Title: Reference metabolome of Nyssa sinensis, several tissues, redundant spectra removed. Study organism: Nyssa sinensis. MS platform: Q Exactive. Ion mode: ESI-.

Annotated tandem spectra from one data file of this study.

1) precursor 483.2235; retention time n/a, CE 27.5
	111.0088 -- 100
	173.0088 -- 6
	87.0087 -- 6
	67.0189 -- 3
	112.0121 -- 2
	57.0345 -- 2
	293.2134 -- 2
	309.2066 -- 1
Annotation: C24H35O10-; most likely C24H36O10 as [M-H]-. No structure assigned. Class: Carboxylic acids and derivatives.
Assigned peaks: m/z 87.0087 C3H3O3-; m/z 111.0088 C5H3O3-; m/z 173.0088 C6H5O6-

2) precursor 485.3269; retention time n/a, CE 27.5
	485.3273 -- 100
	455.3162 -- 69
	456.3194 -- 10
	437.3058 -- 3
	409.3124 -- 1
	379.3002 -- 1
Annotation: The ion is C30H45O5-.
Assigned peaks: m/z 437.3058 C29H41O3- (loss of CH4O2); m/z 455.3162 C29H43O4- (loss of CH2O); m/z 485.3273 precursor

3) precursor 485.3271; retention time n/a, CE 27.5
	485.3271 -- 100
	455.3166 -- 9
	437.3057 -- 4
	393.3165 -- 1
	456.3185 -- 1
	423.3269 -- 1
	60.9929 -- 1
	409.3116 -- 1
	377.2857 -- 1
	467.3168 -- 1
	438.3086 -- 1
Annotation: The ion is C30H45O5-.
Assigned peaks: m/z 60.9929 CHO3-; m/z 377.2857 C27H37O- (loss of C3H8O4); m/z 393.3165 C28H41O- (loss of C2H4O4); m/z 409.3116 C28H41O2- (loss of C2H4O3); m/z 423.3269 C29H43O2- (loss of CH2O3); m/z 437.3057 C29H41O3- (loss of CH4O2); m/z 455.3166 C29H43O4- (loss of CH2O); m/z 467.3168 C30H43O4- (loss of H2O); m/z 485.3271 precursor

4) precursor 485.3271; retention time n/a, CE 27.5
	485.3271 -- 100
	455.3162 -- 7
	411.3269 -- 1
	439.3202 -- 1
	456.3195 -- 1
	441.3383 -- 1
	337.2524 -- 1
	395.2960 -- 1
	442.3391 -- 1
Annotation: The ion is C30H45O5-.
Assigned peaks: m/z 395.2960 C27H39O2- (loss of C3H6O3); m/z 411.3269 C28H43O2- (loss of C2H2O3); m/z 441.3383 C29H45O3- (loss of CO2); m/z 455.3162 C29H43O4- (loss of CH2O); m/z 485.3271 precursor

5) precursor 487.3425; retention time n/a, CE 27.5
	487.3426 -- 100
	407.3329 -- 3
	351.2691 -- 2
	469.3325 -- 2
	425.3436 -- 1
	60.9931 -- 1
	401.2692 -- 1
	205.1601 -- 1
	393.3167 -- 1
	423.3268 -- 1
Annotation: The ion is C30H47O5-.
Assigned peaks: m/z 60.9931 CHO3-; m/z 205.1601 C14H21O-; m/z 351.2691 C25H35O- (loss of C5H12O4); m/z 393.3167 C28H41O- (loss of C2H6O4); m/z 401.2692 C25H37O4- (loss of C5H10O); m/z 407.3329 C29H43O- (loss of CH4O4); m/z 423.3268 C29H43O2- (loss of CH2O2 + H2O); m/z 425.3436 C29H45O2- (loss of CH2O3); m/z 469.3325 C30H45O4- (loss of H2O); m/z 487.3426 precursor

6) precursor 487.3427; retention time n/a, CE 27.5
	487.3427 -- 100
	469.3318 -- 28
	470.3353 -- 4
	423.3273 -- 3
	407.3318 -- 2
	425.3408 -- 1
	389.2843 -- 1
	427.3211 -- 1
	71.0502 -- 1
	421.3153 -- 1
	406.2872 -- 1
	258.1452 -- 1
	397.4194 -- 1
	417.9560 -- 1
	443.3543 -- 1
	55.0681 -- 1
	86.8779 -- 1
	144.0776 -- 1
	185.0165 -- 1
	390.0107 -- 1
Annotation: The ion is C30H47O5-. Class: Prenol lipids.
Assigned peaks: m/z 407.3318 C29H43O- (loss of CH4O4); m/z 423.3273 C29H43O2- (loss of CH2O2 + H2O); m/z 427.3211 C28H43O3- (loss of C2H4O2); m/z 469.3318 C30H45O4- (loss of H2O); m/z 487.3427 precursor

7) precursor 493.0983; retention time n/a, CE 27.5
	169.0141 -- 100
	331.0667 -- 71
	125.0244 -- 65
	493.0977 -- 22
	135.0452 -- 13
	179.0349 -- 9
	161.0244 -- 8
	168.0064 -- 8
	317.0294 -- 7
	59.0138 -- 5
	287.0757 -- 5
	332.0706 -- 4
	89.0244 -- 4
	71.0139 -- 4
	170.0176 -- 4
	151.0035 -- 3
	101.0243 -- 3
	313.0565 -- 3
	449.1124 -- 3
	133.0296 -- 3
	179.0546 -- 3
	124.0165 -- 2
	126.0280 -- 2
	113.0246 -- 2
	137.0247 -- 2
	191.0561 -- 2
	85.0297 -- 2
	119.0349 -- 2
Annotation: C22H21O13-; most likely C22H22O13 as [M-H]-. No structure assigned.
Assigned peaks: m/z 59.0138 C2H3O2-; m/z 89.0244 C3H5O3-; m/z 125.0244 C6H5O3-; m/z 135.0452 C8H7O2-; m/z 161.0244 C9H5O3-; m/z 169.0141 C7H5O5-; m/z 179.0349 C9H7O4-; m/z 331.0667 C13H15O10- (loss of C9H6O3); m/z 493.0977 precursor

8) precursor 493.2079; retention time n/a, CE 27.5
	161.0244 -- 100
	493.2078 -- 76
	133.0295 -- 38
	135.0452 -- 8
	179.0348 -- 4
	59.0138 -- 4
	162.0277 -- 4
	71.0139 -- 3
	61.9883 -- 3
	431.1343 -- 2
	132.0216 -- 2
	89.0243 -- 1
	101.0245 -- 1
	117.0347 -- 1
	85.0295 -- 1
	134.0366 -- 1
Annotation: C25H33O10-; most likely C25H34O10 as [M-H]-. No structure assigned.
Assigned peaks: m/z 133.0295 C8H5O2-; m/z 135.0452 C8H7O2-; m/z 161.0244 C9H5O3-; m/z 493.2078 precursor

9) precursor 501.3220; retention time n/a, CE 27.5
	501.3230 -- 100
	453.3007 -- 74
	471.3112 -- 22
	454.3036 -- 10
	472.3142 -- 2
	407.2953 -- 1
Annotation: The ion is C30H45O6-.
Assigned peaks: m/z 453.3007 C29H41O4- (loss of CH4O2); m/z 471.3112 C29H43O5- (loss of CH2O); m/z 501.3230 precursor

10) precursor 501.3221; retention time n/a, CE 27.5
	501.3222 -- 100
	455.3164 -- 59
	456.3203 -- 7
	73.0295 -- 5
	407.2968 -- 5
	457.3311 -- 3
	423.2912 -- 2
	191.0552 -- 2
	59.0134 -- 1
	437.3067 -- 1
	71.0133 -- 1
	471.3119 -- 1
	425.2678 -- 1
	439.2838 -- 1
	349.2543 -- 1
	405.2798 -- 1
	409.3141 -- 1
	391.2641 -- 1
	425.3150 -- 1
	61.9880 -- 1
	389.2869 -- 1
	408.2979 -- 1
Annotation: The ion is C30H45O6-.
Assigned peaks: m/z 73.0295 C3H5O2-; m/z 407.2968 C28H39O2- (loss of C2H6O4); m/z 455.3164 C29H43O4- (loss of CH2O2); m/z 501.3222 precursor

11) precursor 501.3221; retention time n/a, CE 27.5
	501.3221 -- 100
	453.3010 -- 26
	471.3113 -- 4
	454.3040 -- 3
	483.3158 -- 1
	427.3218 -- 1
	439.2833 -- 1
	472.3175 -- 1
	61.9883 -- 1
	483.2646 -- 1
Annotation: The ion is C30H45O6-.
Assigned peaks: m/z 453.3010 C29H41O4- (loss of CH4O2); m/z 471.3113 C29H43O5- (loss of CH2O); m/z 501.3221 precursor

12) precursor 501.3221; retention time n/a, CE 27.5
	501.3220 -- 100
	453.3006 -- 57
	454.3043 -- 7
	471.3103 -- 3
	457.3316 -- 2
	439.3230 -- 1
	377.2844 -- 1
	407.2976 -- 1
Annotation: The ion is C30H45O6-.
Assigned peaks: m/z 453.3006 C29H41O4- (loss of CH4O2); m/z 501.3220 precursor

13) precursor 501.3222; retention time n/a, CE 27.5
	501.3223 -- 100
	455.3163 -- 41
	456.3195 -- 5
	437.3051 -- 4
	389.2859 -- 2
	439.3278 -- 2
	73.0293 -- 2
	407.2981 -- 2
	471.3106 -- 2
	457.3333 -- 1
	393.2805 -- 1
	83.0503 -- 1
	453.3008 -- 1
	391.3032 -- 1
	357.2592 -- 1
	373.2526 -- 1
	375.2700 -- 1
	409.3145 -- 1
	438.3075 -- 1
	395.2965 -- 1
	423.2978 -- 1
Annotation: The ion is C30H45O6-.
Assigned peaks: m/z 73.0293 C3H5O2-; m/z 389.2859 C28H37O- (loss of C2H8O5); m/z 455.3163 C29H43O4- (loss of CH2O2); m/z 501.3223 precursor

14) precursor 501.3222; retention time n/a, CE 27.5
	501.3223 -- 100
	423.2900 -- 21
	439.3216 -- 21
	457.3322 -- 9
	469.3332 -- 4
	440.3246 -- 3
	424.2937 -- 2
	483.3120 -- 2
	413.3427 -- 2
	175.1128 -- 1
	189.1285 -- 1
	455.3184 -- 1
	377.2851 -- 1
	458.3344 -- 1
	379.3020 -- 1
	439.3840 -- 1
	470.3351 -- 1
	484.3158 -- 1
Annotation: The ion is C30H45O6-.
Assigned peaks: m/z 175.1128 C12H15O-; m/z 189.1285 C13H17O-; m/z 377.2851 C27H37O- (loss of C3H8O5); m/z 413.3427 C28H45O2- (loss of C2O4); m/z 423.2900 C28H39O3- (loss of C2H6O3); m/z 439.3216 C29H43O3- (loss of CH2O3); m/z 455.3184 C29H43O4- (loss of CH2O2); m/z 457.3322 C29H45O4- (loss of CO2); m/z 483.3120 C30H43O5- (loss of H2O); m/z 501.3223 precursor

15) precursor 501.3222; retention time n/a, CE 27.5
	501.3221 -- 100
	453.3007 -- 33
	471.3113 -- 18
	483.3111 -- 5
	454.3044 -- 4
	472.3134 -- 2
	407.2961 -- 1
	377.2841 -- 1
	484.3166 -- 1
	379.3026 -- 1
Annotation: The ion is C30H45O6-.
Assigned peaks: m/z 453.3007 C29H41O4- (loss of CH4O2); m/z 471.3113 C29H43O5- (loss of CH2O); m/z 483.3111 C30H43O5- (loss of H2O); m/z 501.3221 precursor

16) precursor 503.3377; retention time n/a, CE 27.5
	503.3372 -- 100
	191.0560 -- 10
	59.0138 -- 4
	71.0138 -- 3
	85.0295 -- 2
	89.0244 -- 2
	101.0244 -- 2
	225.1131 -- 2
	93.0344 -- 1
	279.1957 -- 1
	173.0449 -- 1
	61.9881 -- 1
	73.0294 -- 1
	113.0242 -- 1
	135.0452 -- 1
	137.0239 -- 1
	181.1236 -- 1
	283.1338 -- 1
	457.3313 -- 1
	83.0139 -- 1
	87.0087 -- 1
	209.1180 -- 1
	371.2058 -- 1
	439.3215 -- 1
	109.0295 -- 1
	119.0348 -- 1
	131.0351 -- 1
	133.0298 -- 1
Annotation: The ion is C30H47O6-.
Assigned peaks: m/z 59.0138 C2H3O2-; m/z 71.0138 C3H3O2-; m/z 73.0294 C3H5O2-; m/z 83.0139 C4H3O2-; m/z 85.0295 C4H5O2-; m/z 87.0087 C3H3O3-; m/z 89.0244 C3H5O3-; m/z 93.0344 C6H5O-; m/z 101.0244 C4H5O3-; m/z 109.0295 C6H5O2-; m/z 113.0242 C5H5O3-; m/z 119.0348 C4H7O4-; m/z 131.0351 C5H7O4-; m/z 133.0298 C8H5O2-; m/z 135.0452 C8H7O2-; m/z 137.0239 C7H5O3-; m/z 173.0449 C7H9O5-; m/z 181.1236 C11H17O2-; m/z 191.0560 C7H11O6-; m/z 209.1180 C12H17O3-; m/z 225.1131 C12H17O4-; m/z 439.3215 C29H43O3- (loss of CH2O2 + H2O); m/z 503.3372 precursor

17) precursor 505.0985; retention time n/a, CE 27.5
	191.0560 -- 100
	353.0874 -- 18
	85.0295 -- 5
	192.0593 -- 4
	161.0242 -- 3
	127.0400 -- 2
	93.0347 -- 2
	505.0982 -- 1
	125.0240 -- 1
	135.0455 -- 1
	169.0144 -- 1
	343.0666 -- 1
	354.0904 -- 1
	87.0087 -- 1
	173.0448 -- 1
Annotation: C23H21O13-; most likely C23H22O13 as [M-H]-. No structure assigned. Class: Organooxygen compounds.
Assigned peaks: m/z 85.0295 C4H5O2-; m/z 191.0560 C7H11O6-; m/z 353.0874 C16H17O9- (loss of C7H4O4); m/z 505.0982 precursor
Candidates for C23H22O13 [M-H]-, with the chance of each: 4-Galloylchlorogenic acid, O=C(C=Cc1ccc(O)c(O)c1)OC1CC(O)(C(=O)O)CC(O)C1OC(=O)c1cc(O)c(O)c(O)c1 (0.11); O=C(C=Cc1ccc(O)c(O)c1)OC1CCC(O)(C(=O)O)C(O)C1OC(=O)c1cc(O)c(O)c(O)c1 (0.05); O=C(C=Cc1ccc(O)c(O)c1)OC1CC(O)(C(=O)O)CC(OC(=O)c2cc(O)c(O)c(O)c2)C1O (in silico) (0.03); not listed (0.81)

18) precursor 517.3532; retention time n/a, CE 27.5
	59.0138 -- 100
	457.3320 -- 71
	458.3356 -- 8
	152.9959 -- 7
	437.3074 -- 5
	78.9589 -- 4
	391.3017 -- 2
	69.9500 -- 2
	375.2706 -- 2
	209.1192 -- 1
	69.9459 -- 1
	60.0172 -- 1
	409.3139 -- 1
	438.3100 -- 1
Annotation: The ion is C31H49O6-.
Assigned peaks: m/z 59.0138 C2H3O2-; m/z 437.3074 C29H41O3- (loss of C2H8O3); m/z 457.3320 C29H45O4- (loss of C2H4O2)

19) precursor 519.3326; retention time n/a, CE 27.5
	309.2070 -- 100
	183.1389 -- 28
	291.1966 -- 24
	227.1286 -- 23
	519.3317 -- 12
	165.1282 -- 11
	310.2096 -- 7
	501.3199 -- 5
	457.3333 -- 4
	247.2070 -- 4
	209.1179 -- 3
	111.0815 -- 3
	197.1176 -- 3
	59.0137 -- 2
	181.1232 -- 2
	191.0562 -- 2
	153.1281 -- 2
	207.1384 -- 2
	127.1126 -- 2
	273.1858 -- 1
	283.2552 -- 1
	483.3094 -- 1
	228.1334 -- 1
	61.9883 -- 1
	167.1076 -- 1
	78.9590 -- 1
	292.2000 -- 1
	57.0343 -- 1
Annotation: The ion is C30H47O7-.
Assigned peaks: m/z 165.1282 C11H17O-; m/z 183.1389 C11H19O2-; m/z 227.1286 C12H19O4-; m/z 247.2070 C17H27O-; m/z 291.1966 C18H27O3-; m/z 309.2070 C18H29O4-; m/z 457.3333 C29H45O4- (loss of CH2O3); m/z 519.3317 precursor

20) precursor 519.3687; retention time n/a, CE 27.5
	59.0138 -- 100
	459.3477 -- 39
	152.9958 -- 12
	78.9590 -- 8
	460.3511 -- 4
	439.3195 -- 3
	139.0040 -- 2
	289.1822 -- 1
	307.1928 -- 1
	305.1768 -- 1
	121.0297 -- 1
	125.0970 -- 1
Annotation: The ion is C31H51O6-.
Assigned peaks: m/z 59.0138 C2H3O2-; m/z 459.3477 C29H47O4- (loss of C2H4O2)

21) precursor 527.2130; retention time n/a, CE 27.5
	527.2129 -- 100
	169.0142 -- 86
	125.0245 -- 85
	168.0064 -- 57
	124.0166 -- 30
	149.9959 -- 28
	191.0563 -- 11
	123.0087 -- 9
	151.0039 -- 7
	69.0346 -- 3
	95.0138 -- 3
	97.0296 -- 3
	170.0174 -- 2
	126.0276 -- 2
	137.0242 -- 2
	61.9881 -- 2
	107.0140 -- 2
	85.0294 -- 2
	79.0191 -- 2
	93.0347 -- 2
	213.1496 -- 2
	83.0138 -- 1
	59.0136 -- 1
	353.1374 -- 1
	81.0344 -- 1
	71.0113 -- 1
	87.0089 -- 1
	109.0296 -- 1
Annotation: C25H35O12-; most likely C25H36O12 as [M-H]-. No structure assigned.
Assigned peaks: m/z 124.0166 C6H4O3-•; m/z 125.0245 C6H5O3-; m/z 168.0064 C7H4O5-•; m/z 169.0142 C7H5O5-; m/z 191.0563 C7H11O6-; m/z 527.2129 precursor

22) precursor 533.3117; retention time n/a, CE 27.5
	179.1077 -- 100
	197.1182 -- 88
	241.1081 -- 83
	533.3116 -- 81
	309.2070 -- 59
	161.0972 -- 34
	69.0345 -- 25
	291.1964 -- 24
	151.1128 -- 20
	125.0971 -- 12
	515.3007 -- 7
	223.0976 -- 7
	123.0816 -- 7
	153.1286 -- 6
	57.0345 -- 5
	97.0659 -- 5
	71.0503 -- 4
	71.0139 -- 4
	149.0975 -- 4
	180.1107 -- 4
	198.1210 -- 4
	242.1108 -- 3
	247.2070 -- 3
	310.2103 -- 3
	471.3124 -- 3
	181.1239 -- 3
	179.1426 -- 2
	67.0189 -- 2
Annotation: The ion is C30H45O8-.
Assigned peaks: m/z 57.0345 C3H5O-; m/z 69.0345 C4H5O-; m/z 71.0139 C3H3O2-; m/z 71.0503 C4H7O-; m/z 97.0659 C6H9O-; m/z 123.0816 C8H11O-; m/z 125.0971 C8H13O-; m/z 151.1128 C10H15O-; m/z 153.1286 C10H17O-; m/z 161.0972 C11H13O-; m/z 179.1077 C11H15O2-; m/z 197.1182 C11H17O3-; m/z 223.0976 C12H15O4-; m/z 241.1081 C12H17O5-; m/z 291.1964 C18H27O3-; m/z 309.2070 C18H29O4-; m/z 515.3007 C30H43O7- (loss of H2O); m/z 533.3116 precursor
